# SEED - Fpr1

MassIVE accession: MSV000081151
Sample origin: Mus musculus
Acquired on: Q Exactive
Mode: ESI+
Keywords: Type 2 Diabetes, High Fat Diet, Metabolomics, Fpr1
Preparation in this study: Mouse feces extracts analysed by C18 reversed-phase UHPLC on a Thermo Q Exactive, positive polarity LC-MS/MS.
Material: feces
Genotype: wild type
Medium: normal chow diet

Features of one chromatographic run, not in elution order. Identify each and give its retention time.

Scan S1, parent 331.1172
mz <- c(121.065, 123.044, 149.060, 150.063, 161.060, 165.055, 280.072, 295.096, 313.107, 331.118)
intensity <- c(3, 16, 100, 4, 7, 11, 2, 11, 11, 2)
ion <- c(NA, "C7H7O2+", "C9H9O2+", NA, "C10H9O2+", "C9H9O3+", NA, "C18H15O4+ (loss of 2 H2O)", "C18H17O5+ (loss of H2O)", "C18H19O6+ (precursor)")
Identity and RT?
Likely formula C18H18O6 ([M+H]+, ion C18H19O6+). Likely class: Furanoid lignans. Estimated probability 0.99. Observed at 3.0 min.
Chance of each structure for C18H18O6 [M+H]+: 3,4-bis[(3,4-dihydroxyphenyl)methyl]oxolan-2-one, O=C1OCC(Cc2ccc(O)c(O)c2)C1Cc1ccc(O)c(O)c1 (0.13); O=C1OCC(Cc2cc(O)cc(O)c2)C1Cc1cc(O)cc(O)c1 (in silico) (0.06); not listed (0.81)

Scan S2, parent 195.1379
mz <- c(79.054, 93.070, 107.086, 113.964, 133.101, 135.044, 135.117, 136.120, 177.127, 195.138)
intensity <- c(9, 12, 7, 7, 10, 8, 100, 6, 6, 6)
ion <- c("C6H7+", "C7H9+", "C8H11+ (loss of C4H8O2)", NA, "C10H13+ (loss of C2H6O2)", NA, "C10H15+ (loss of C2H4O2)", NA, "C12H17O+ (loss of H2O)", "C12H19O2+ (precursor)")
What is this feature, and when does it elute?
The ion is C12H19O2+. Estimated probability 1.00. Observed at 2.7 min.

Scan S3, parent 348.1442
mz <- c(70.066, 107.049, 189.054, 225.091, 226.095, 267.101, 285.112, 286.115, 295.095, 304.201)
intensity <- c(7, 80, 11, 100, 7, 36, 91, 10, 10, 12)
ion <- c(NA, "C7H7O+", "C11H9O3+", "C15H13O2+", NA, "C17H15O3+ (loss of CH7NO3)", "C17H17O4+ (loss of CH5NO2)", NA, "C18H15O4+ (loss of 2 H2O + NH3)", NA)
Annotation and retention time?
Likely formula C18H18O6 ([M+NH4]+, ion C18H22NO6+). Estimated probability 0.99. Observed at 3.3 min.

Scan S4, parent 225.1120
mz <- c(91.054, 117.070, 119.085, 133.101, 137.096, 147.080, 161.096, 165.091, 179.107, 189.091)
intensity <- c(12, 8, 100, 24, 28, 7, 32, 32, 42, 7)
ion <- c("C7H7+", "C9H9+", "C9H11+", "C10H13+ (loss of C2H4O4)", "C9H13O+ (loss of C3H4O3)", "C10H11O+ (loss of C2H6O3)", "C11H13O+ (loss of CH2O2 + H2O)", "C10H13O2+ (loss of C2H4O2)", "C11H15O2+ (loss of CH2O2)", "C12H13O2+ (loss of 2 H2O)")
Identity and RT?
The ion is C12H17O4+. Estimated probability 1.00. Observed at 2.7 min.

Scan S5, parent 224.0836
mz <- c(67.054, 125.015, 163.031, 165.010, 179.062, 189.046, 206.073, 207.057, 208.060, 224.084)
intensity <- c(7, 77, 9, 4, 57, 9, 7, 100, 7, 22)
ion <- c("C5H7+", "C7H6Cl+ (loss of C5H9NO)", "C10H8Cl+ (loss of C2H7NO)", "C9H6ClO+ (loss of C3H9N)", "C11H12Cl+ (loss of CH3NO)", "C12H10Cl+ (loss of H2O + NH3)", "C12H13ClN+ (loss of H2O)", "C12H12ClO+ (loss of NH3)", NA, "C12H15ClNO+ (precursor)")
Identity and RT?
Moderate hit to Norketamine, NC1(c2ccccc2Cl)CCCCC1=O; C12H14ClNO as [M+H]+. The formula is firmer than the structure. Belongs to Benzene and substituted derivatives. Observed at 2.4 min.

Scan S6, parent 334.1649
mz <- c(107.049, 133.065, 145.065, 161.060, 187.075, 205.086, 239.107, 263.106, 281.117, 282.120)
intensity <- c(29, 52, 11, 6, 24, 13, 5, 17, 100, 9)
ion <- c("C7H7O+", "C9H9O+", "C10H9O+", "C10H9O2+", "C12H11O2+", "C12H13O3+", "C16H15O2+ (loss of C2H9NO3)", "C18H15O2+ (loss of H9NO3)", "C18H17O3+ (loss of 2 H2O + NH3)", NA)
Which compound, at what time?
Likely formula C18H20O5 ([M+NH4]+, ion C18H24NO5+). Estimated probability 0.99. Observed at 3.3 min.

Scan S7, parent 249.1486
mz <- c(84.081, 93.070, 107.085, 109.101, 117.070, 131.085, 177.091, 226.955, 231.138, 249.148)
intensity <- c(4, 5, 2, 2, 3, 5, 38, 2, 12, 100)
ion <- c(NA, "C7H9+", "C8H11+", "C8H13+", "C9H9+", "C10H11+", "C11H13O2+ (loss of C4H8O)", NA, "C15H19O2+ (loss of H2O)", "C15H21O3+ (precursor)")
Identity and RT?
Level 4: C15H21O3+. Observed at 3.2 min.

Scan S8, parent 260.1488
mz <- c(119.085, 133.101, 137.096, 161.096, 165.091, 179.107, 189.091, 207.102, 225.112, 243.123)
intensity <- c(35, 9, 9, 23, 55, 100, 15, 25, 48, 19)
ion <- c("C9H11+", "C10H13+", "C9H13O+", "C11H13O+ (loss of CH9NO4)", "C10H13O2+ (loss of C2H9NO3)", "C11H15O2+ (loss of CH7NO3)", "C12H13O2+ (loss of H9NO3)", "C12H15O3+ (loss of 2 H2O + NH3)", "C12H17O4+ (loss of H2O + NH3)", "C12H19O5+ (loss of NH3)")
Annotation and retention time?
The ion is C12H22NO5+. Estimated probability 1.00. Observed at 2.7 min.

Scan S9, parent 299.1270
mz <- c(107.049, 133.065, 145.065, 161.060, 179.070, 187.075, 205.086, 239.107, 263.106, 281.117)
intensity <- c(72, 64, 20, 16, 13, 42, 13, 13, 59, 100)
ion <- c("C7H7O+ (piece *Cc1cccc(O)c1)", "C9H9O+", "C10H9O+", "C10H9O2+", "C10H11O3+", "C12H11O2+", "C12H13O3+ (loss of C6H6O)", "C16H15O2+ (loss of C2H4O2)", "C18H15O2+ (loss of 2 H2O)", "C18H17O3+ (loss of H2O)")
What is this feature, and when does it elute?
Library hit: Enterolactone; C18H18O4; [M+H]+; O=C1OCC(Cc2cccc(O)c2)C1Cc1cccc(O)c1. Belongs to Lignans, neolignans and related compounds > Furanoid lignans. Observed at 3.3 min.

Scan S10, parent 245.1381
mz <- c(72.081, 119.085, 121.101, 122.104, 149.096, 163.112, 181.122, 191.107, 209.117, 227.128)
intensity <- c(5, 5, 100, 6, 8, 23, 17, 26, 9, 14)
ion <- c(NA, "C9H11+", "C9H13+", NA, "C10H13O+ (loss of C2H8O4)", "C11H15O+ (loss of CH6O4)", "C11H17O2+ (loss of CH2O2 + H2O)", "C12H15O2+ (loss of 3 H2O)", "C12H17O3+ (loss of 2 H2O)", "C12H19O4+ (loss of H2O)")
Which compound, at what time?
Likely formula C12H20O5 ([M+H]+, ion C12H21O5+). Estimated probability 0.99. Observed at 2.7 min.

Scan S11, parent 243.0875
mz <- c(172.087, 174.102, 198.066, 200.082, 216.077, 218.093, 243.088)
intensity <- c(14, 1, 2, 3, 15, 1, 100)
ion <- c("C10H10N3+ (loss of C2HNO2)", NA, "C11H8N3O+ (loss of CH3NO)", "C11H10N3O+ (loss of HNCO)", "C11H10N3O2+ (loss of HCN)", NA, "C12H11N4O2+ (precursor)")
What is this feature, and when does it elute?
[M+H]+ of C12H10N4O2: lumichrome, Cc1cc2nc3[nH]c(=O)[nH]c(=O)c3nc2cc1C. Likely class: Pteridines and derivatives. Estimated probability 0.95. Observed at 3.2 min.
Chance of each structure for C12H10N4O2 [M+H]+: lumichrome, Cc1cc2nc3[nH]c(=O)[nH]c(=O)c3nc2cc1C (0.95); not listed (0.05)

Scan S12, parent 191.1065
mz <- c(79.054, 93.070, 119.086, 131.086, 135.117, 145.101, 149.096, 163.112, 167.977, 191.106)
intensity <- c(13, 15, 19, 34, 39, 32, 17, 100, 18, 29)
ion <- c("C6H7+", "C7H9+ (loss of C5H6O2)", "C9H11+ (loss of C3H4O2)", "C10H11+ (loss of C2H4O2)", "C10H15+ (loss of C2O2)", "C11H13+ (loss of CH2O2)", "C10H13O+ (loss of C2H2O)", "C11H15O+ (loss of CO)", NA, "C12H15O2+ (precursor)")
Identity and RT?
The ion is C12H15O2+. Estimated probability 1.00. Observed at 2.7 min.

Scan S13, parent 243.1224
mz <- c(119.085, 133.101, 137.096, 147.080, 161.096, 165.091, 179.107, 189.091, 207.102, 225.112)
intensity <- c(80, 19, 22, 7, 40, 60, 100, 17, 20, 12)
ion <- c("C9H11+", "C10H13+", "C9H13O+", "C10H11O+ (loss of C2H8O4)", "C11H13O+ (loss of CH6O4)", "C10H13O2+ (loss of C2H6O3)", "C11H15O2+ (loss of CH2O2 + H2O)", "C12H13O2+ (loss of 3 H2O)", "C12H15O3+ (loss of 2 H2O)", "C12H17O4+ (loss of H2O)")
Identity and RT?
The ion is C12H19O5+. Estimated probability 1.00. Observed at 2.7 min.

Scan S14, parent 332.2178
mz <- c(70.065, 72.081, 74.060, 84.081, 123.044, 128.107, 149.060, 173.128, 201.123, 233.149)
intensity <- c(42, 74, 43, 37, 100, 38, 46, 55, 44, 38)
ion <- c("C4H8N+", "C4H10N+", "C3H8NO+", "C5H10N+", "C7H7O2+", "C7H14NO+", "C9H9O2+", "C8H17N2O2+", "C9H17N2O3+", "C10H21N2O4+ (loss of C5H9NO)")
What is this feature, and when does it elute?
Likely formula C15H29N3O5 ([M+H]+, ion C15H30N3O5+). Estimated probability 0.97. Observed at 2.4 min.

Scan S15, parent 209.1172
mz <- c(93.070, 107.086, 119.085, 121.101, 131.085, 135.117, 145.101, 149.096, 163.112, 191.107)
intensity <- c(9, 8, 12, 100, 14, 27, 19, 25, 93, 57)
ion <- c("C7H9+", "C8H11+", "C9H11+ (loss of C3H6O3)", "C9H13+ (loss of C3H4O3)", "C10H11+ (loss of C2H6O3)", "C10H15+ (loss of C2H2O3)", "C11H13+ (loss of CH2O2 + H2O)", "C10H13O+ (loss of C2H4O2)", "C11H15O+ (loss of CH2O2)", "C12H15O2+ (loss of H2O)")
Annotation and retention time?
The ion is C12H17O3+. Estimated probability 1.00. Observed at 2.7 min.

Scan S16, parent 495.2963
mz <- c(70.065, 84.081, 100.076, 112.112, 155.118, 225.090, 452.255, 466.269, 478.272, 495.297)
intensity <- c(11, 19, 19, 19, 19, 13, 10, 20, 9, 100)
ion <- c("C4H8N+", "C5H10N+", "C5H10NO+", "C7H14N+", "C8H15N2O+", "C15H13O2+", "C26H34N3O4+ (loss of C2H5N)", "C27H36N3O4+ (loss of CH3N)", "C28H36N3O4+ (loss of NH3)", "C28H39N4O4+ (precursor)")
Which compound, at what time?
Likely formula C28H38N4O4 ([M+H]+, ion C28H39N4O4+). Likely class: Macrolactams. Estimated probability 0.95. Observed at 2.5 min.
Chance of each structure for C28H38N4O4 [M+H]+: O=C1CC2NCCCNCCCCN(CCCN1)C(=O)CCc1ccc(O)c(c1)Oc1ccc2cc1 (in silico) (0.17); O=C1CC2NCCCNCCCCN(CCCN1)C(=O)C(Cc1ccc(O)cc1)c1cc2ccc1O (in silico) (0.03); not listed (0.80)

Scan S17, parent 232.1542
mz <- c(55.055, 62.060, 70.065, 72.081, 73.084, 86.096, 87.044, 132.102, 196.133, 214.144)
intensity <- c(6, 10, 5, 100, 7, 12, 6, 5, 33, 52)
ion <- c("C4H7+", "C2H8NO+", "C4H8N+", "C4H10N+", NA, "C5H12N+", "C4H7O2+", "C6H14NO2+", "C11H18NO2+ (loss of 2 H2O)", "C11H20NO3+ (loss of H2O)")
Identity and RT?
The ion is C11H22NO4+. Estimated probability 1.00. Observed at 2.6 min.

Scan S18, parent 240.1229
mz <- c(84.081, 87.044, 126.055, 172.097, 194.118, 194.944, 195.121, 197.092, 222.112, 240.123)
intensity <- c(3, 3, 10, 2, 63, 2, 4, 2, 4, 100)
ion <- c("C5H10N+", "C4H7O2+", "C6H8NO2+", NA, "C11H16NO2+ (loss of CH2O2)", NA, NA, NA, "C12H16NO3+ (loss of H2O)", "C12H18NO4+ (precursor)")
What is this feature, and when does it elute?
Likely formula C12H17NO4 ([M+H]+, ion C12H18NO4+). Likely class: Carboxylic acids and derivatives. Estimated probability 0.98. Observed at 2.3 min.

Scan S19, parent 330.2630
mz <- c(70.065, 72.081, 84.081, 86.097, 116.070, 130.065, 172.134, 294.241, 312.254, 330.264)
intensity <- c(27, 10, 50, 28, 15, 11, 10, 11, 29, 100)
ion <- c("C4H8N+", "C4H10N+", "C5H10N+", "C5H12N+", "C5H10NO2+", "C9H8N+", "C9H18NO2+", NA, "C18H34NO3+ (loss of H2O)", "C18H36NO4+ (precursor)")
Identity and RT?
Best ion formula, uncertain: C18H36NO4+. Estimated probability 0.82. Observed at 3.2 min.

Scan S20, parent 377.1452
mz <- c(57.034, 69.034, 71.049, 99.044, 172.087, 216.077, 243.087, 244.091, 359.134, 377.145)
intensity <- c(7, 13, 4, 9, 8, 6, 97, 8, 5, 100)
ion <- c("C3H5O+", "C4H5O+", "C4H7O+", "C5H7O2+", "C10H10N3+", "C11H10N3O2+", NA, NA, "C17H19N4O5+ (loss of H2O)", "C17H21N4O6+ (precursor)")
Which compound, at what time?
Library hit: Riboflavin; C17H20N4O6; [M+H]+; Cc1cc2nc3c(O)nc(=O)nc-3n(CC(O)C(O)C(O)CO)c2cc1C. Belongs to Organoheterocyclic compounds > Pteridines and derivatives. Observed at 2.5 min.

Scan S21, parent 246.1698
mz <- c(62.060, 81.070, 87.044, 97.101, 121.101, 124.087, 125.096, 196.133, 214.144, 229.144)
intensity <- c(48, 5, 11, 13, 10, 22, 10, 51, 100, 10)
ion <- c("C2H8NO+", "C6H9+", "C4H7O2+", "C7H13+", "C9H13+", NA, "C8H13O+", "C11H18NO2+ (loss of CH6O2)", "C11H20NO3+ (loss of CH4O)", "C12H21O4+ (loss of NH3)")
What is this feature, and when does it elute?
The ion is C12H24NO4+. Estimated probability 1.00. Observed at 3.3 min.

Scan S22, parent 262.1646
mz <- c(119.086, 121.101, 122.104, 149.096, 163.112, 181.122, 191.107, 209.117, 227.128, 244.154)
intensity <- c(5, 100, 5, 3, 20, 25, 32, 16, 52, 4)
ion <- c("C9H11+", "C9H13+", NA, NA, "C11H15O+ (loss of CH9NO4)", "C11H17O2+ (loss of CH7NO3)", "C12H15O2+ (loss of H9NO3)", "C12H17O3+ (loss of 2 H2O + NH3)", "C12H19O4+ (loss of H2O + NH3)", NA)
Annotation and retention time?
The ion is C12H24NO5+. Estimated probability 1.00. Observed at 2.7 min.

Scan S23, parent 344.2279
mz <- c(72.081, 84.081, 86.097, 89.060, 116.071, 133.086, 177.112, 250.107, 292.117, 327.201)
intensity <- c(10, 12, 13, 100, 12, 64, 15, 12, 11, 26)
ion <- c(NA, NA, NA, "C4H9O2+ (piece *CCOCCO)", NA, "C6H13O3+ (piece *CCOCCOCCO)", "C8H17O4+ (piece *CCOCCOCCOCCO)", NA, NA, "C14H31O8+ (loss of NH3)")
Identity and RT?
[M+NH4]+ of C14H30O8: heptaethylene glycol, OCCOCCOCCOCCOCCOCCOCCO. Likely class: Organooxygen compounds. Estimated probability 0.91. Observed at 2.2 min.
Chance of each structure for C14H30O8 [M+NH4]+: heptaethylene glycol, OCCOCCOCCOCCOCCOCCOCCO (0.91); not listed (0.09)

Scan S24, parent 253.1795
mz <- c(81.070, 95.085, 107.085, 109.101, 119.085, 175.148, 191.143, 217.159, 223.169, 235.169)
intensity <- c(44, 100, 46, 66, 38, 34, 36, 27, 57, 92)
ion <- c("C6H9+", "C7H11+", "C8H11+", "C8H13+", "C9H11+", "C13H19+ (loss of C2H6O3)", "C13H19O+ (loss of C2H6O2)", "C15H21O+ (loss of 2 H2O)", "C14H23O2+ (loss of CH2O)", "C15H23O2+ (loss of H2O)")
Identity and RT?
Likely formula C15H24O3 ([M+H]+, ion C15H25O3+). Estimated probability 0.88. Observed at 2.6 min.

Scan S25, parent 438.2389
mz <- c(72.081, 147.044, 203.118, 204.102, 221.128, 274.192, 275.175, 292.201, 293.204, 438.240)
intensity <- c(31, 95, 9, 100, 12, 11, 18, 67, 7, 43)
ion <- c("C4H10N+", "C9H7O2+", "C12H15N2O+", "C12H14NO2+", "C12H17N2O2+", "C16H24N3O+", "C16H23N2O2+", "C16H26N3O2+", NA, "C25H32N3O4+ (precursor)")
What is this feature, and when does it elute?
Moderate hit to Dicoumaroyl Spermidine, O=C(C=Cc1ccc(O)cc1)NCCCCNCCCNC(=O)C=Cc1ccc(O)cc1; C25H31N3O4 as [M+H]+. The formula is firmer than the structure. Class: Benzene and substituted derivatives. Observed at 3.1 min.

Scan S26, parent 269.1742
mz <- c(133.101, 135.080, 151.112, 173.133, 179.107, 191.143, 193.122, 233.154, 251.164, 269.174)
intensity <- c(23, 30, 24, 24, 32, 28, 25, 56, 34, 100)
ion <- c("C10H13+", "C9H11O+", "C10H15O+", "C13H17+ (loss of C2H8O4)", "C11H15O2+ (loss of C4H10O2)", "C13H19O+ (loss of C2H6O3)", "C12H17O2+ (loss of C3H8O2)", "C15H21O2+ (loss of 2 H2O)", "C15H23O3+ (loss of H2O)", "C15H25O4+ (precursor)")
Annotation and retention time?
Likely formula C15H24O4 ([M+H]+, ion C15H25O4+). Estimated probability 0.89. Observed at 2.4 min.
Chance of each structure for C15H24O4 [M+H]+: Deoxydihydro-artemisinin, CC1CCC2C(C)C(O)OC3OC4(C)CCC1C32O4 (0.10); CC1CCC2C(C)COC3OC4(C)CCC1C32OO4 (0.03); not listed (0.87)

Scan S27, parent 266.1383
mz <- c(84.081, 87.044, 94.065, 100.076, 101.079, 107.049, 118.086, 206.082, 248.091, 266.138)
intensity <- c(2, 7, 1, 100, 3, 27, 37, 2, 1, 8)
ion <- c(NA, "C4H7O2+", NA, "C5H10NO+", NA, "C7H7O+", "C5H12NO2+", NA, NA, "C14H20NO4+ (precursor)")
What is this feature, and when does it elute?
The ion is C14H20NO4+. Estimated probability 1.00. Observed at 2.9 min.

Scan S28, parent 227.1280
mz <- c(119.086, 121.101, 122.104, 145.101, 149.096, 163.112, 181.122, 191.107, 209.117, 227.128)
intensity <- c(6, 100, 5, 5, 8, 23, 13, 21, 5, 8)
ion <- c("C9H11+", "C9H13+", NA, "C11H13+ (loss of CH6O4)", "C10H13O+ (loss of C2H6O3)", "C11H15O+ (loss of CH2O2 + H2O)", "C11H17O2+ (loss of CH2O2)", "C12H15O2+ (loss of 2 H2O)", "C12H17O3+ (loss of H2O)", "C12H19O4+ (precursor)")
What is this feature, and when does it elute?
The ion is C12H19O4+. Estimated probability 1.00. Observed at 2.7 min.

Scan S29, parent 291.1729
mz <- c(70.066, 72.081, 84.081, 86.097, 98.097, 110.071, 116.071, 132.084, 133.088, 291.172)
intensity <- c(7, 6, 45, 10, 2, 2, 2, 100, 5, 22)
ion <- c("C4H8N+", NA, "C5H10N+", "C5H12N+", "C6H12N+", NA, "C5H10NO2+", "C6H14NS+", NA, "C13H27N2O3S+ (precursor)")
What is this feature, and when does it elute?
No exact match. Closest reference: Met-Leu, CSCCC(N)C(=O)NC(CC(C)C)C(=O)O ([M+H]+ 263.1424), shifted by +28.0313 (+C2H4). Formula C13H26N2O3S, [M+H]+. The scaffold is a hypothesis. Observed at 2.2 min.

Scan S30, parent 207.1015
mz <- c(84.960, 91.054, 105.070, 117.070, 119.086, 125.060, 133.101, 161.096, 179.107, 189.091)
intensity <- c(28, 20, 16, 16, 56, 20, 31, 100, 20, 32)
ion <- c(NA, "C7H7+", "C8H9+", "C9H9+ (loss of C3H6O3)", "C9H11+ (loss of C3H4O3)", "C7H9O2+ (loss of C5H6O)", "C10H13+ (loss of C2H2O3)", "C11H13O+ (loss of CH2O2)", "C11H15O2+ (loss of CO)", "C12H13O2+ (loss of H2O)")
Identity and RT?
The ion is C12H15O3+. Estimated probability 1.00. Observed at 2.7 min.

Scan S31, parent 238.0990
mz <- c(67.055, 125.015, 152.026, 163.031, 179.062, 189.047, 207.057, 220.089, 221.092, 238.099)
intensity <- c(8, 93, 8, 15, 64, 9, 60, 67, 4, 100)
ion <- c("C5H7+", "C7H6Cl+ chlorobenzyl", "C8H7ClN+ (loss of C5H10O)", "C10H8Cl+ (loss of C3H9NO)", "C11H12Cl+ (loss of C2H5NO)", "C12H10Cl+ (loss of CH7NO)", "C12H12ClO+ (loss of CH5N)", "C13H15ClN+ (loss of H2O)", NA, "C13H17ClNO+ (precursor)")
Identity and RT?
Neutral formula C13H16ClNO ([M+H]+); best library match Ketamine, SMILES c1cccc(C2(NC)CCCCC2=O)c1Cl. Belongs to Benzenoids > Benzene and substituted derivatives. Observed at 2.5 min.

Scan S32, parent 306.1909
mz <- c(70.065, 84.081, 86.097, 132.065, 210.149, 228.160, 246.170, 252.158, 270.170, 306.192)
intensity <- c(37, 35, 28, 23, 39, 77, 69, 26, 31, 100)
ion <- c("C4H8N+", "C5H10N+", "C5H12N+", "C5H10NO3+", "C12H20NO2+ (loss of C2H8O4)", "C12H22NO3+ (loss of C2H6O3)", "C12H24NO4+ (loss of C2H4O2)", "C14H22NO3+ (loss of 3 H2O)", "C14H24NO4+ (loss of 2 H2O)", "C14H28NO6+ (precursor)")
What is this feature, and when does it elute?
Likely formula C14H27NO6 ([M+H]+, ion C14H28NO6+). Estimated probability 0.94. Observed at 2.3 min.

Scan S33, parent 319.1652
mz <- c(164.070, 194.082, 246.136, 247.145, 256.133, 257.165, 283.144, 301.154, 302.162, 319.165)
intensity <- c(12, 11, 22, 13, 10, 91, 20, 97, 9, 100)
ion <- c("C9H10NO2+", "C10H12NO3+", "C14H18N2O2+•", "C14H19N2O2+ (loss of C3H4O2)", "C16H18NO2+ (loss of CH5NO2)", "C16H21N2O+ (loss of CH2O3)", "C17H19N2O2+ (loss of 2 H2O)", "C17H21N2O3+ (loss of H2O)", NA, "C17H23N2O4+ (precursor)")
Annotation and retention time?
Likely formula C17H22N2O4 ([M+H]+, ion C17H23N2O4+). Estimated probability 0.91. Observed at 3.1 min.

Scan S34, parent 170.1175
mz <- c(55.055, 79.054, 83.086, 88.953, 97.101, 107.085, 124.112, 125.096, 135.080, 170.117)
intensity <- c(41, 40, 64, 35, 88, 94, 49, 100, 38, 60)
ion <- c("C4H7+", "C6H7+ (loss of C3H9NO2)", "C6H11+ (loss of C3H5NO2)", NA, "C7H13+ (loss of C2H3NO2)", "C8H11+ (loss of CH5NO2)", "C8H14N+ (loss of CH2O2)", "C8H13O+ (loss of CH3NO)", "C9H11O+ (loss of H2O + NH3)", "C9H16NO2+ (precursor)")
Annotation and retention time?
Level 3: related to the [M+H-H2O]+ ion of Azelaic acid, O=C(O)CCCCCCCC(=O)O, with +HN -O (-0.9840 Da). Ion formula C9H16NO2+. The scaffold is a hypothesis. Observed at 2.6 min.

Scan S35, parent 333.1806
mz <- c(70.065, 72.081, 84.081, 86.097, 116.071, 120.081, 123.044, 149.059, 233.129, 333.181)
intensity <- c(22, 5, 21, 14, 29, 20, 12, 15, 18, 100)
ion <- c("C4H8N+", "C4H10N+", "C5H10N+", "C5H12N+", "C5H10NO2+", "C8H10N+", "C7H7O2+", "C9H9O2+", "C13H17N2O2+", "C18H25N2O4+ (precursor)")
Identity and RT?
The ion is C18H25N2O4+. This ion alone may not settle the call. Estimated probability 0.95. Observed at 2.6 min.
